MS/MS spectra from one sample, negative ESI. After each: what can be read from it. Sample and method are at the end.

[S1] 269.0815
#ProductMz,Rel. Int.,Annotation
135.0454,1000,C8H7O2-
109.0296,564,C6H5O2-
269.0821,331,C16H13O4- precursor
159.0454,173,
134.0377,123,C8H6O2-•
147.0454,109,C9H7O2-
121.0294,54,C7H5O2-
224.9408,40,
136.0485,38,
254.0592,36,
225.1139,32,
133.0297,29,C8H5O2-
251.0710,28,C16H11O3- (loss of H2O)
145.0297,21,C9H5O2-
Result: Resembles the [M-H]- spectrum of Vestitol (COc1ccc(C2COc3cc(O)ccc3C2)c(O)c1, m/z 271.0976); the precursor differs by -H2. Ion C16H13O4-, neutral C16H14O4. The link is tentative. Collision energy 27.5.

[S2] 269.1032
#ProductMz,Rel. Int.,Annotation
181.1235,1000,C11H17O2- (loss of C2O4)
225.1131,354,C12H17O4- (loss of CO2)
165.1282,43,
59.0138,33,
182.1260,32,
207.1392,32,
225.1472,31,
117.0348,25,
Result: The ion is C13H17O6-. Collision energy 27.5.
Possible structures for C13H18O6 [M-H]- (probability): CCCCCCC1OC(=O)C2C(C(=O)O)C(=O)OC12 (in silico), p=0.09 | CC1=C(C(=O)O)C(CCCCCCC(=O)O)OC1=O (in silico), p=0.04 | not listed, p=0.87

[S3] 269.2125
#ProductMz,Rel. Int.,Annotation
269.2125,1000,C16H29O3- precursor
251.2019,113,C16H27O2- (loss of H2O)
171.1030,59,C9H15O3- (loss of C7H14)
155.1080,51,C9H15O2-
186.9565,28,
59.0137,16,C2H3O2-
127.1132,16,C8H15O-
170.8850,13,
172.9198,13,
238.9064,13,
210.2115,11,
Result: Likely formula C16H30O3 ([M-H]-, ion C16H29O3-). Likely class: Fatty Acyls. Collision energy 27.5.
Possible structures for C16H30O3 [M-H]- (probability): 8-(3-hexyloxiran-2-yl)octanoic acid, CCCCCCC1OC1CCCCCCCC(=O)O (in silico), p=0.10 | not listed, p=0.90
